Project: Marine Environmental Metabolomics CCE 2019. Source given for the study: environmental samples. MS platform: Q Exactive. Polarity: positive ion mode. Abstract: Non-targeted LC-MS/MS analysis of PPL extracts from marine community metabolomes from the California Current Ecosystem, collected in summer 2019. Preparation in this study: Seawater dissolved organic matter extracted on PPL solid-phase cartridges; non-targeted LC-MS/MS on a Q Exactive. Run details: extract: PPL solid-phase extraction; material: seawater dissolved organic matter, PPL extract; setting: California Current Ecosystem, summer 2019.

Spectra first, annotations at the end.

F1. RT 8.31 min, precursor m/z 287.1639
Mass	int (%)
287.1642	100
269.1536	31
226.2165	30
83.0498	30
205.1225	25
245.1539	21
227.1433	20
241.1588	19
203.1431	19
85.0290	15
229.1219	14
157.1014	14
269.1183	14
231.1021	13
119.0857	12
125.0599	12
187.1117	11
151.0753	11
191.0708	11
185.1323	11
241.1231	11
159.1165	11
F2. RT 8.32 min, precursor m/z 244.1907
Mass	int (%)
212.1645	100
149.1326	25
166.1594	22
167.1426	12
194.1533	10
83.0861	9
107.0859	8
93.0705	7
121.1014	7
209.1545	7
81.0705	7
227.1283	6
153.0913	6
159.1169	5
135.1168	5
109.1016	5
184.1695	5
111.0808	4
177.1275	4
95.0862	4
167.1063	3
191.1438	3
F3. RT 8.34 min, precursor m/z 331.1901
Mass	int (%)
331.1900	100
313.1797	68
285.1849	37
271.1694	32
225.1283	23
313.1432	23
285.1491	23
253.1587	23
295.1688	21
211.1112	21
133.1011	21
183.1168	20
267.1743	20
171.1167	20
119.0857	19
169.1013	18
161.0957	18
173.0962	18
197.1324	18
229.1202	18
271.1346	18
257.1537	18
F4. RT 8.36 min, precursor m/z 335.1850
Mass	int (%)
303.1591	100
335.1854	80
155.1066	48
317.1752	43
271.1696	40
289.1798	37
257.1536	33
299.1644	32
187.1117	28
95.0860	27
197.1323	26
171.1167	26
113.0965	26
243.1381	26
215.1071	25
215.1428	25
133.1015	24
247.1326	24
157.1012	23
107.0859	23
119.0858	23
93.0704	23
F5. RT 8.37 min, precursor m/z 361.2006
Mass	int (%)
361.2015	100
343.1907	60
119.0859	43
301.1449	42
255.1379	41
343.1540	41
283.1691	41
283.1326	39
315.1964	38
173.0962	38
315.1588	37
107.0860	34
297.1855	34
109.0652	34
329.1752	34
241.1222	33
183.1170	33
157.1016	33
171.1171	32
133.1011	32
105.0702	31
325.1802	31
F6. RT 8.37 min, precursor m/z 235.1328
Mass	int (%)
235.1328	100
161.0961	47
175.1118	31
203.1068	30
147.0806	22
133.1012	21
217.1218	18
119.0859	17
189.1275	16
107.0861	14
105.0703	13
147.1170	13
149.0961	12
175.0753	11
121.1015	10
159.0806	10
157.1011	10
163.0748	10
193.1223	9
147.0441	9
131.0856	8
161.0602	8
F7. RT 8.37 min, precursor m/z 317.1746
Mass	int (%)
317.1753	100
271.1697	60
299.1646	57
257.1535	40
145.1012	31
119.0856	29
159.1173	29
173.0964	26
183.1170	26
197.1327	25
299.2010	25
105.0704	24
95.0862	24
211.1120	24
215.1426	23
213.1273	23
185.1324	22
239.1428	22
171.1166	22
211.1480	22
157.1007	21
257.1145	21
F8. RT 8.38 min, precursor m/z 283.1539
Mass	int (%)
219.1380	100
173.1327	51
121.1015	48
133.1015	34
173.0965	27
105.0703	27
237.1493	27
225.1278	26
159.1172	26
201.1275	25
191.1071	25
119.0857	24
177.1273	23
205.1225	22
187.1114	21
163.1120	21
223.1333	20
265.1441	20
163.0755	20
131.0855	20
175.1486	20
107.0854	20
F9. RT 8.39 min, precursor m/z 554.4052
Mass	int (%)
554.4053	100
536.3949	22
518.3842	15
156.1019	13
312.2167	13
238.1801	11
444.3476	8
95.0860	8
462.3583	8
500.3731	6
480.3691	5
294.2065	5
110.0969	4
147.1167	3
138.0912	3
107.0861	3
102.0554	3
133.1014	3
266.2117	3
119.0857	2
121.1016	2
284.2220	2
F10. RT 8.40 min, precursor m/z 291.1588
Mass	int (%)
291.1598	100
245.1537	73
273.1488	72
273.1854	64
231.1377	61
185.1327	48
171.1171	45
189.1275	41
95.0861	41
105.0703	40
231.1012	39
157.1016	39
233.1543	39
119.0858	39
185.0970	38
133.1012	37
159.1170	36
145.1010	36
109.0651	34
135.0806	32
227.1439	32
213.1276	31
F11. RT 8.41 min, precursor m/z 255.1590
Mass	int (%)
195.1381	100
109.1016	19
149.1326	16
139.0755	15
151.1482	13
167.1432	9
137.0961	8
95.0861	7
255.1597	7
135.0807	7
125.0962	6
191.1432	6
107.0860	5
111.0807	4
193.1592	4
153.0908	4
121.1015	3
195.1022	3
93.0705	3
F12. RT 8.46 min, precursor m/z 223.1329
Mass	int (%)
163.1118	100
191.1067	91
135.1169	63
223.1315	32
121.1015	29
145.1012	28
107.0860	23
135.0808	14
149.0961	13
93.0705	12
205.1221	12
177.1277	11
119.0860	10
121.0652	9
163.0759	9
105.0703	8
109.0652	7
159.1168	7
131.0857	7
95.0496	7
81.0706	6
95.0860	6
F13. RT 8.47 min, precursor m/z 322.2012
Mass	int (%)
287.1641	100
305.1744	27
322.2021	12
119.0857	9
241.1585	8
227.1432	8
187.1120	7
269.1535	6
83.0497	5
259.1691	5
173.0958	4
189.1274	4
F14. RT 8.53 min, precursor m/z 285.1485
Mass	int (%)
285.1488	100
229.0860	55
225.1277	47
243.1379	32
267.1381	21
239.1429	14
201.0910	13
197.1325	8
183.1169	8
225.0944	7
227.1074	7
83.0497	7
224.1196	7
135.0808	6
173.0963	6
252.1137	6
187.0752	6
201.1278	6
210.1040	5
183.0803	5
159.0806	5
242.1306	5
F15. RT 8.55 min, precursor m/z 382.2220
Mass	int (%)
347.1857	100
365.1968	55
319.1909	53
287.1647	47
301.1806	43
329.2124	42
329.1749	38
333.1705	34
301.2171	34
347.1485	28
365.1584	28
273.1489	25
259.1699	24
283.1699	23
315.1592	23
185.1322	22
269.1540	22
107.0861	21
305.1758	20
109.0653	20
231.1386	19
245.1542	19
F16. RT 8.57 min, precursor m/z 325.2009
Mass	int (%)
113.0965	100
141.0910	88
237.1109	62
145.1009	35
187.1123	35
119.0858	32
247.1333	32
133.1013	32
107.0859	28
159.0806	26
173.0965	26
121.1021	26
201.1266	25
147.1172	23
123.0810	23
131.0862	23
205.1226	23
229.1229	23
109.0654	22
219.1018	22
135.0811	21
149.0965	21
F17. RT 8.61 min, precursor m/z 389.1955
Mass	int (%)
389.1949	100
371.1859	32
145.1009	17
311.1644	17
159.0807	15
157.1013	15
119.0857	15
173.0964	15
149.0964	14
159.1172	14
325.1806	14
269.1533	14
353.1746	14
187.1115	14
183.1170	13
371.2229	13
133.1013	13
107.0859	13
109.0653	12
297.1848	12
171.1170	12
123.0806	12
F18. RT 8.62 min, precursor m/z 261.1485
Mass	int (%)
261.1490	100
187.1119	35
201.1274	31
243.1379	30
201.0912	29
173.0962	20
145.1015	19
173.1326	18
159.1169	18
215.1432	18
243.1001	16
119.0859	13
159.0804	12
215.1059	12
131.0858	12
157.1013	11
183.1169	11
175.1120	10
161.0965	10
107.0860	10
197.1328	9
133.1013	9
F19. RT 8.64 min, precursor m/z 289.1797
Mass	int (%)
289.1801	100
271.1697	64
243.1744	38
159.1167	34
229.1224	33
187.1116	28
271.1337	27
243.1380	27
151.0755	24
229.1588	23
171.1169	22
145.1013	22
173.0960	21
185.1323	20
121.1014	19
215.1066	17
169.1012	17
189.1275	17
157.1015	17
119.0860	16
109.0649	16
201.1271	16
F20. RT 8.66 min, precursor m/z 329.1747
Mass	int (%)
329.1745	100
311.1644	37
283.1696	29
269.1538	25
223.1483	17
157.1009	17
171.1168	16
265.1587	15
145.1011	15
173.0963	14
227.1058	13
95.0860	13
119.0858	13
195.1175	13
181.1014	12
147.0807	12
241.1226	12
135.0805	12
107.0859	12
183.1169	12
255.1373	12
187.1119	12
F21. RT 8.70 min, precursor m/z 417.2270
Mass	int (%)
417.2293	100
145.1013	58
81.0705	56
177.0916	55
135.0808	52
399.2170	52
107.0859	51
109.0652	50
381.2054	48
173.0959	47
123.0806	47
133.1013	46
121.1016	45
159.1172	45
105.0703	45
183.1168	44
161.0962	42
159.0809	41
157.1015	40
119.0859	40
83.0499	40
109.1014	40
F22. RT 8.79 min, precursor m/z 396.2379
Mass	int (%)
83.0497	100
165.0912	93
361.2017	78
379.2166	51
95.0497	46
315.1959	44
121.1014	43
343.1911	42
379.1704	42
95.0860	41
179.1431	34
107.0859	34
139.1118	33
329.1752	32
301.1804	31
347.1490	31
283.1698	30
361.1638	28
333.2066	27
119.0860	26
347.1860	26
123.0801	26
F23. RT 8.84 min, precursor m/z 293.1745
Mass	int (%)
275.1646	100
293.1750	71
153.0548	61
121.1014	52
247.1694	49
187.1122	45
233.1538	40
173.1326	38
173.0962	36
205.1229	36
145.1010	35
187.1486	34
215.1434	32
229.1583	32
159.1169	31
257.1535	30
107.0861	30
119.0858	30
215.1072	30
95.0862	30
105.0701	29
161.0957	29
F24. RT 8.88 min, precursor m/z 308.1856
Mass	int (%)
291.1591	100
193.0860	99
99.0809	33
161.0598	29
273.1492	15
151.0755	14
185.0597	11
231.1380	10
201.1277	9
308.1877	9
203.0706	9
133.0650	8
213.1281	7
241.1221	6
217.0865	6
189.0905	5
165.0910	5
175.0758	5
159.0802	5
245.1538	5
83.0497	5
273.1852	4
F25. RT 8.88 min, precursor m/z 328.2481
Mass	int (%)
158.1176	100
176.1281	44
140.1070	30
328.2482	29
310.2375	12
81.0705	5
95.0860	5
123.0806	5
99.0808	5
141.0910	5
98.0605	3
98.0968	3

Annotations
F1 (287.1639): Ion formula C18H23O3+; adduct and structure open.
Fragment ions: m/z 83.0498 C5H7O+ | m/z 85.0290 C4H5O2+ | m/z 119.0857 C9H11+ | m/z 125.0599 C7H9O2+ | m/z 151.0753 C9H11O2+ | m/z 185.1323 C14H17+ | m/z 187.1117 C13H15O+ | m/z 191.0708 C11H11O3+ (loss of C7H12) | m/z 203.1431 C14H19O+ (loss of C4H4O2) | m/z 205.1225 C13H17O2+ (loss of C5H6O) | m/z 227.1433 C16H19O+ (loss of C2H4O2) | m/z 231.1021 C14H15O3+ (loss of C4H8) | m/z 241.1231 C16H17O2+ (loss of C2H6O) | m/z 241.1588 C17H21O+ (loss of CH2O2) | m/z 245.1539 C16H21O2+ (loss of C2H2O) | m/z 269.1536 C18H21O2+ (loss of H2O) | m/z 287.1642 C18H23O3+ (precursor)
F2 (244.1907): C13H26NO3+; most likely C13H25NO3 as [M+H]+. No structure assigned. Likely class: Fatty Acyls. (p = 0.97).
Fragment ions: m/z 81.0705 C6H9+ | m/z 83.0861 C6H11+ | m/z 93.0705 C7H9+ | m/z 107.0859 C8H11+ | m/z 109.1016 C8H13+ | m/z 111.0808 C7H11O+ | m/z 121.1014 C9H13+ | m/z 135.1168 C10H15+ | m/z 149.1326 C11H17+ (loss of C2H9NO3) | m/z 166.1594 C11H20N+ (loss of C2H6O3) | m/z 167.1426 C11H19O+ (loss of C2H7NO2) | m/z 177.1275 C12H17O+ (loss of CH9NO2) | m/z 184.1695 C11H22NO+ (loss of C2H4O2) | m/z 209.1545 C13H21O2+ (loss of H2O + NH3) | m/z 212.1645 C12H22NO2+ (loss of CH4O)
F3 (331.1901): Ion formula C20H27O4+; adduct and structure open.
Fragment ions: m/z 119.0857 C9H11+ | m/z 169.1013 C13H13+ | m/z 171.1167 C13H15+ | m/z 183.1168 C14H15+ | m/z 197.1324 C15H17+ | m/z 225.1283 C16H17O+ | m/z 253.1587 C18H21O+ (loss of C2H6O3) | m/z 257.1537 C17H21O2+ (loss of C3H6O2) | m/z 267.1743 C19H23O+ (loss of CH2O2 + H2O) | m/z 271.1694 C18H23O2+ (loss of C2H4O2) | m/z 285.1491 C18H21O3+ (loss of C2H6O) | m/z 285.1849 C19H25O2+ (loss of CH2O2) | m/z 313.1797 C20H25O3+ (loss of H2O) | m/z 331.1900 C20H27O4+ (precursor)
F4 (335.1850): Ion formula C19H27O5+; adduct and structure open.
Fragment ions: m/z 93.0704 C7H9+ | m/z 95.0860 C7H11+ | m/z 107.0859 C8H11+ | m/z 113.0965 C7H13O+ | m/z 119.0858 C9H11+ | m/z 155.1066 C9H15O2+ | m/z 171.1167 C13H15+ | m/z 187.1117 C13H15O+ | m/z 197.1323 C15H17+ | m/z 215.1071 C14H15O2+ | m/z 215.1428 C15H19O+ | m/z 243.1381 C16H19O2+ (loss of C3H8O3) | m/z 247.1326 C15H19O3+ (loss of C4H8O2) | m/z 257.1536 C17H21O2+ (loss of C2H6O3) | m/z 271.1696 C18H23O2+ (loss of CH2O2 + H2O) | m/z 289.1798 C18H25O3+ (loss of CH2O2) | m/z 299.1644 C19H23O3+ (loss of 2 H2O) | m/z 303.1591 C18H23O4+ (loss of CH4O) | m/z 317.1752 C19H25O4+ (loss of H2O) | m/z 335.1854 C19H27O5+ (precursor)
F5 (361.2006): Ion formula C21H29O5+; adduct and structure open.
Fragment ions: m/z 105.0702 C8H9+ | m/z 107.0860 C8H11+ | m/z 109.0652 C7H9O+ | m/z 119.0859 C9H11+ | m/z 171.1171 C13H15+ | m/z 183.1170 C14H15+ | m/z 241.1222 C16H17O2+ | m/z 255.1379 C17H19O2+ | m/z 283.1326 C18H19O3+ (loss of C3H10O2) | m/z 283.1691 C19H23O2+ (loss of C2H6O3) | m/z 297.1855 C20H25O2+ (loss of CH2O2 + H2O) | m/z 301.1449 C18H21O4+ (loss of C3H8O) | m/z 315.1964 C20H27O3+ (loss of CH2O2) | m/z 325.1802 C21H25O3+ (loss of 2 H2O) | m/z 329.1752 C20H25O4+ (loss of CH4O) | m/z 343.1907 C21H27O4+ (loss of H2O) | m/z 361.2015 C21H29O5+ (precursor)
F6 (235.1328): Ion formula C14H19O3+; adduct and structure open.
Fragment ions: m/z 105.0703 C8H9+ | m/z 107.0861 C8H11+ | m/z 119.0859 C9H11+ | m/z 121.1015 C9H13+ | m/z 131.0856 C10H11+ | m/z 147.0441 C9H7O2+ (loss of C5H12O) | m/z 147.0806 C10H11O+ (loss of C4H8O2) | m/z 147.1170 C11H15+ (loss of C3H4O3) | m/z 149.0961 C10H13O+ (loss of C4H6O2) | m/z 159.0806 C11H11O+ (loss of C3H8O2) | m/z 161.0602 C10H9O2+ (loss of C4H10O) | m/z 163.0748 C10H11O2+ (loss of C4H8O) | m/z 175.0753 C11H11O2+ (loss of C3H8O) | m/z 175.1118 C12H15O+ (loss of C2H4O2) | m/z 189.1275 C13H17O+ (loss of CH2O2) | m/z 193.1223 C12H17O2+ (loss of C2H2O) | m/z 203.1068 C13H15O2+ (loss of CH4O) | m/z 235.1328 C14H19O3+ (precursor)
F7 (317.1746): Ion formula C19H25O4+; adduct and structure open.
Fragment ions: m/z 95.0862 C7H11+ | m/z 105.0704 C8H9+ | m/z 119.0856 C9H11+ | m/z 171.1166 C13H15+ | m/z 183.1170 C14H15+ | m/z 185.1324 C14H17+ | m/z 197.1327 C15H17+ | m/z 211.1120 C15H15O+ | m/z 211.1480 C16H19+ | m/z 213.1273 C15H17O+ | m/z 239.1428 C17H19O+ (loss of C2H6O3) | m/z 257.1535 C17H21O2+ (loss of C2H4O2) | m/z 271.1697 C18H23O2+ (loss of CH2O2) | m/z 299.1646 C19H23O3+ (loss of H2O) | m/z 317.1753 C19H25O4+ (precursor)
F8 (283.1539): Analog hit: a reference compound | CC(C(=O)O)=C1CCC2(C)CCC(=O)C(C)C2C1=O | [M+H]+ | delta +18.0106 | +H2O. (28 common, 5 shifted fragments) That gives C15H23O5+. The formula is firmer than the structure.
Fragment ions: m/z 105.0703 C8H9+ | m/z 107.0854 C8H11+ | m/z 119.0857 C9H11+ | m/z 121.1015 C9H13+ | m/z 131.0855 C10H11+ | m/z 163.0755 C10H11O2+ | m/z 163.1120 C11H15O+ | m/z 173.1327 C13H17+ | m/z 177.1273 C12H17O+ | m/z 191.1071 C12H15O2+ (loss of C3H8O3) | m/z 201.1275 C14H17O+ (loss of CH6O4) | m/z 205.1225 C13H17O2+ (loss of C2H6O3) | m/z 219.1380 C14H19O2+ (loss of CH2O2 + H2O) | m/z 223.1333 C13H19O3+ (loss of C2H4O2) | m/z 237.1493 C14H21O3+ (loss of CH2O2) | m/z 265.1441 C15H21O4+ (loss of H2O)
F9 (554.4052): Ion formula C31H56NO7+; adduct and structure open. (p = 0.91).
Fragment ions: m/z 95.0860 C7H11+ | m/z 102.0554 C4H8NO2+ | m/z 107.0861 C8H11+ | m/z 110.0969 C7H12N+ | m/z 119.0857 C9H11+ | m/z 121.1016 C9H13+ | m/z 138.0912 C8H12NO+ | m/z 147.1167 C11H15+ | m/z 156.1019 C8H14NO2+ | m/z 238.1801 C14H24NO2+ | m/z 266.2117 C16H28NO2+ | m/z 284.2220 C16H30NO3+ | m/z 294.2065 C17H28NO3+ | m/z 444.3476 C28H46NO3+ | m/z 462.3583 C28H48NO4+ (loss of C3H8O3) | m/z 480.3691 C28H50NO5+ (loss of C3H6O2) | m/z 518.3842 C31H52NO5+ (loss of 2 H2O) | m/z 536.3949 C31H54NO6+ (loss of H2O) | m/z 554.4053 C31H56NO7+ (precursor)
F10 (291.1588): Ion formula C17H23O4+; adduct and structure open.
Fragment ions: m/z 95.0861 C7H11+ | m/z 105.0703 C8H9+ | m/z 109.0651 C7H9O+ | m/z 119.0858 C9H11+ | m/z 135.0806 C9H11O+ | m/z 171.1171 C13H15+ | m/z 185.0970 C13H13O+ | m/z 185.1327 C14H17+ | m/z 189.1275 C13H17O+ | m/z 213.1276 C15H17O+ (loss of C2H6O3) | m/z 227.1439 C16H19O+ (loss of CH2O2 + H2O) | m/z 231.1012 C14H15O3+ (loss of C3H8O) | m/z 231.1377 C15H19O2+ (loss of C2H4O2) | m/z 233.1543 C15H21O2+ (loss of C2H2O2) | m/z 245.1537 C16H21O2+ (loss of CH2O2) | m/z 273.1488 C17H21O3+ (loss of H2O) | m/z 291.1598 C17H23O4+ (precursor)
F11 (255.1590): Ion formula C14H23O4+; adduct and structure open. (p = 0.99).
Fragment ions: m/z 95.0861 C7H11+ | m/z 107.0860 C8H11+ | m/z 109.1016 C8H13+ | m/z 111.0807 C7H11O+ | m/z 125.0962 C8H13O+ | m/z 135.0807 C9H11O+ | m/z 137.0961 C9H13O+ | m/z 139.0755 C8H11O2+ | m/z 149.1326 C11H17+ | m/z 151.1482 C11H19+ | m/z 167.1432 C11H19O+ (loss of C3H4O3) | m/z 191.1432 C13H19O+ (loss of CH2O2 + H2O) | m/z 195.1381 C12H19O2+ (loss of C2H4O2) | m/z 255.1597 C14H23O4+ (precursor)
F12 (223.1329): Ion formula C13H19O3+; adduct and structure open.
Fragment ions: m/z 81.0706 C6H9+ | m/z 93.0705 C7H9+ | m/z 95.0496 C6H7O+ | m/z 95.0860 C7H11+ | m/z 105.0703 C8H9+ | m/z 107.0860 C8H11+ | m/z 109.0652 C7H9O+ | m/z 119.0860 C9H11+ | m/z 121.0652 C8H9O+ | m/z 121.1015 C9H13+ | m/z 131.0857 C10H11+ (loss of C3H8O3) | m/z 135.0808 C9H11O+ (loss of C4H8O2) | m/z 135.1169 C10H15+ (loss of C3H4O3) | m/z 149.0961 C10H13O+ (loss of C3H6O2) | m/z 163.0759 C10H11O2+ (loss of C3H8O) | m/z 163.1118 C11H15O+ (loss of C2H4O2) | m/z 177.1277 C12H17O+ (loss of CH2O2) | m/z 191.1067 C12H15O2+ (loss of CH4O) | m/z 205.1221 C13H17O2+ (loss of H2O) | m/z 223.1315 C13H19O3+ (precursor)
F13 (322.2012): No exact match. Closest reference: Psilostachyin B, C=C1C(=O)OC2C1CCC(C)=C1CCC(=O)OC12C ([M+NH4]+ 280.1543), shifted by +42.0470 (+C3H6). 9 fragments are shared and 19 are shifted. Likely C18H24O4, observed as [M+NH4]+. Treat the relationship as a lead only.
Fragment ions: m/z 119.0857 C9H11+ | m/z 187.1120 C13H15O+ | m/z 189.1274 C13H17O+ | m/z 227.1432 C16H19O+ (loss of C2H9NO3) | m/z 241.1585 C17H21O+ (loss of CH7NO3) | m/z 259.1691 C17H23O2+ (loss of CH5NO2) | m/z 269.1535 C18H21O2+ (loss of 2 H2O + NH3) | m/z 287.1641 C18H23O3+ (loss of H2O + NH3) | m/z 322.2021 C18H28NO4+ (precursor)
F14 (285.1485): Ion formula C18H21O3+; adduct and structure open. (p = 1.00).
Fragment ions: m/z 83.0497 C5H7O+ | m/z 135.0808 C9H11O+ | m/z 159.0806 C11H11O+ | m/z 183.0803 C13H11O+ | m/z 183.1169 C14H15+ | m/z 187.0752 C12H11O2+ (loss of C6H10O) | m/z 197.1325 C15H17+ (loss of C3H4O3) | m/z 201.0910 C13H13O2+ (loss of C5H8O) | m/z 201.1278 C14H17O+ (loss of C4H4O2) | m/z 224.1196 C16H16O+• | m/z 225.1277 C16H17O+ (loss of C2H4O2) | m/z 227.1074 C15H15O2+ (loss of C3H6O) | m/z 229.0860 C14H13O3+ (loss of C4H8) | m/z 239.1429 C17H19O+ (loss of CH2O2) | m/z 243.1379 C16H19O2+ (loss of C2H2O) | m/z 267.1381 C18H19O2+ (loss of H2O) | m/z 285.1488 C18H21O3+ (precursor)
F15 (382.2220): C20H32NO6+; most likely C20H28O6 as [M+NH4]+. No structure assigned.
Fragment ions: m/z 107.0861 C8H11+ | m/z 109.0653 C7H9O+ | m/z 185.1322 C14H17+ | m/z 231.1386 C15H19O2+ | m/z 245.1542 C16H21O2+ | m/z 259.1699 C17H23O2+ | m/z 269.1540 C18H21O2+ | m/z 273.1489 C17H21O3+ | m/z 283.1699 C19H23O2+ (loss of CH9NO4) | m/z 287.1647 C18H23O3+ (loss of C2H9NO3) | m/z 301.1806 C19H25O3+ (loss of CH7NO3) | m/z 305.1758 C18H25O4+ (loss of C2H7NO2) | m/z 315.1592 C19H23O4+ (loss of CH9NO2) | m/z 319.1909 C19H27O4+ (loss of CH5NO2) | m/z 329.1749 C20H25O4+ (loss of 2 H2O + NH3) | m/z 333.1705 C19H25O5+ (loss of CH7NO) | m/z 347.1857 C20H27O5+ (loss of H2O + NH3) | m/z 365.1968 C20H29O6+ (loss of NH3)
F16 (325.2009): Ion formula C18H29O5+; adduct and structure open. (p = 0.91).
Fragment ions: m/z 107.0859 C8H11+ | m/z 109.0654 C7H9O+ | m/z 113.0965 C7H13O+ | m/z 119.0858 C9H11+ | m/z 121.1021 C9H13+ | m/z 123.0810 C8H11O+ | m/z 131.0862 C10H11+ | m/z 135.0811 C9H11O+ | m/z 141.0910 C8H13O2+ | m/z 147.1172 C11H15+ | m/z 149.0965 C10H13O+ | m/z 159.0806 C11H11O+ | m/z 205.1226 C13H17O2+ | m/z 229.1229 C15H17O2+ (loss of C3H12O3) | m/z 247.1333 C15H19O3+ (loss of C3H10O2)
F17 (389.1955): Ion formula C22H29O6+; adduct and structure open.
Fragment ions: m/z 107.0859 C8H11+ | m/z 109.0653 C7H9O+ | m/z 119.0857 C9H11+ | m/z 123.0806 C8H11O+ | m/z 149.0964 C10H13O+ | m/z 159.0807 C11H11O+ | m/z 171.1170 C13H15+ | m/z 183.1170 C14H15+ | m/z 187.1115 C13H15O+ | m/z 269.1533 C18H21O2+ | m/z 297.1848 C20H25O2+ (loss of C2H4O4) | m/z 311.1644 C20H23O3+ (loss of C2H6O3) | m/z 325.1806 C21H25O3+ (loss of CH2O2 + H2O) | m/z 353.1746 C22H25O4+ (loss of 2 H2O) | m/z 371.1859 C22H27O5+ (loss of H2O) | m/z 389.1949 C22H29O6+ (precursor)
F18 (261.1485): Ion formula C16H21O3+; adduct and structure open.
Fragment ions: m/z 107.0860 C8H11+ | m/z 119.0859 C9H11+ | m/z 131.0858 C10H11+ | m/z 159.0804 C11H11O+ | m/z 173.1326 C13H17+ (loss of C3H4O3) | m/z 175.1120 C12H15O+ (loss of C4H6O2) | m/z 183.1169 C14H15+ (loss of C2H6O3) | m/z 187.1119 C13H15O+ (loss of C3H6O2) | m/z 197.1328 C15H17+ (loss of CH2O2 + H2O) | m/z 201.0912 C13H13O2+ (loss of C3H8O) | m/z 201.1274 C14H17O+ (loss of C2H4O2) | m/z 215.1432 C15H19O+ (loss of CH2O2) | m/z 243.1379 C16H19O2+ (loss of H2O) | m/z 261.1490 C16H21O3+ (precursor)
F19 (289.1797): Ion formula C18H25O3+; adduct and structure open. (p = 0.97).
Fragment ions: m/z 109.0649 C7H9O+ | m/z 119.0860 C9H11+ | m/z 121.1014 C9H13+ | m/z 151.0755 C9H11O2+ | m/z 169.1012 C13H13+ | m/z 171.1169 C13H15+ | m/z 185.1323 C14H17+ | m/z 187.1116 C13H15O+ | m/z 189.1275 C13H17O+ | m/z 201.1271 C14H17O+ (loss of C4H8O2) | m/z 215.1066 C14H15O2+ (loss of C4H10O) | m/z 229.1224 C15H17O2+ (loss of C3H8O) | m/z 229.1588 C16H21O+ (loss of C2H4O2) | m/z 243.1380 C16H19O2+ (loss of C2H6O) | m/z 243.1744 C17H23O+ (loss of CH2O2) | m/z 271.1697 C18H23O2+ (loss of H2O) | m/z 289.1801 C18H25O3+ (precursor)
F20 (329.1747): Ion formula C20H25O4+; adduct and structure open. (p = 1.00).
Fragment ions: m/z 95.0860 C7H11+ | m/z 107.0859 C8H11+ | m/z 119.0858 C9H11+ | m/z 135.0805 C9H11O+ | m/z 147.0807 C10H11O+ | m/z 171.1168 C13H15+ | m/z 181.1014 C14H13+ | m/z 183.1169 C14H15+ | m/z 187.1119 C13H15O+ | m/z 195.1175 C15H15+ | m/z 223.1483 C17H19+ | m/z 241.1226 C16H17O2+ (loss of C4H8O2) | m/z 265.1587 C19H21O+ (loss of CH2O2 + H2O) | m/z 269.1538 C18H21O2+ (loss of C2H4O2) | m/z 283.1696 C19H23O2+ (loss of CH2O2) | m/z 311.1644 C20H23O3+ (loss of H2O) | m/z 329.1745 C20H25O4+ (precursor)
F21 (417.2270): Ion formula C24H33O6+; adduct and structure open.
Fragment ions: m/z 81.0705 C6H9+ | m/z 83.0499 C5H7O+ | m/z 105.0703 C8H9+ | m/z 107.0859 C8H11+ | m/z 109.0652 C7H9O+ | m/z 109.1014 C8H13+ | m/z 119.0859 C9H11+ | m/z 121.1016 C9H13+ | m/z 123.0806 C8H11O+ | m/z 135.0808 C9H11O+ | m/z 159.0809 C11H11O+ | m/z 177.0916 C11H13O2+ | m/z 183.1168 C14H15+ | m/z 399.2170 C24H31O5+ (loss of H2O) | m/z 417.2293 C24H33O6+ (precursor)
F22 (396.2379): C21H34NO6+; most likely C21H30O6 as [M+NH4]+. No structure assigned. (p = 0.94).
Fragment ions: m/z 83.0497 C5H7O+ | m/z 95.0497 C6H7O+ | m/z 95.0860 C7H11+ | m/z 107.0859 C8H11+ | m/z 119.0860 C9H11+ | m/z 121.1014 C9H13+ | m/z 123.0801 C8H11O+ | m/z 139.1118 C9H15O+ | m/z 165.0912 C10H13O2+ | m/z 179.1431 C12H19O+ | m/z 283.1698 C19H23O2+ | m/z 301.1804 C19H25O3+ (loss of C2H9NO3) | m/z 315.1959 C20H27O3+ (loss of CH7NO3) | m/z 329.1752 C20H25O4+ (loss of CH9NO2) | m/z 333.2066 C20H29O4+ (loss of CH5NO2) | m/z 343.1911 C21H27O4+ (loss of 2 H2O + NH3) | m/z 347.1860 C20H27O5+ (loss of CH7NO) | m/z 361.2017 C21H29O5+ (loss of H2O + NH3)
F23 (293.1745): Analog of parthenolide (C=C1C(=O)OC2C1CCC(C)=CCCC1(C)OC21); mass difference +44.0262, +C2H4O. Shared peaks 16, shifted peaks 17. Ion C17H25O4+, neutral C17H24O4. The link is tentative.
Fragment ions: m/z 95.0862 C7H11+ | m/z 105.0701 C8H9+ | m/z 107.0861 C8H11+ | m/z 119.0858 C9H11+ | m/z 121.1014 C9H13+ | m/z 187.1122 C13H15O+ | m/z 187.1486 C14H19+ | m/z 205.1229 C13H17O2+ (loss of C4H8O2) | m/z 215.1072 C14H15O2+ (loss of C3H10O2) | m/z 215.1434 C15H19O+ (loss of C2H6O3) | m/z 229.1583 C16H21O+ (loss of CH2O2 + H2O) | m/z 233.1538 C15H21O2+ (loss of C2H4O2) | m/z 247.1694 C16H23O2+ (loss of CH2O2) | m/z 257.1535 C17H21O2+ (loss of 2 H2O) | m/z 275.1646 C17H23O3+ (loss of H2O) | m/z 293.1750 C17H25O4+ (precursor)
F24 (308.1856): Ion formula C17H26NO4+; adduct and structure open.
Fragment ions: m/z 83.0497 C5H7O+ | m/z 99.0809 C6H11O+ | m/z 133.0650 C9H9O+ | m/z 151.0755 C9H11O2+ | m/z 159.0802 C11H11O+ | m/z 161.0598 C10H9O2+ | m/z 165.0910 C10H13O2+ | m/z 175.0758 C11H11O2+ | m/z 189.0905 C12H13O2+ | m/z 193.0860 C11H13O3+ | m/z 201.1277 C14H17O+ | m/z 213.1281 C15H17O+ (loss of C2H9NO3) | m/z 231.1380 C15H19O2+ (loss of C2H7NO2) | m/z 241.1221 C16H17O2+ (loss of CH9NO2) | m/z 245.1538 C16H21O2+ (loss of CH5NO2) | m/z 273.1492 C17H21O3+ (loss of H2O + NH3) | m/z 291.1591 C17H23O4+ (loss of NH3) | m/z 308.1877 C17H26NO4+ (precursor)
F25 (328.2481): Level 3: C18H33NO4 | [M+H]+ | CC(C)CC1NC(=O)CCCCCCCC(C)OC(=O)CC1O or isomer.
Fragment ions: m/z 123.0806 C8H11O+ | m/z 140.1070 C8H14NO+ | m/z 158.1176 C8H16NO2+ | m/z 176.1281 C8H18NO3+ | m/z 310.2375 C18H32NO3+ (loss of H2O) | m/z 328.2482 C18H34NO4+ (precursor)
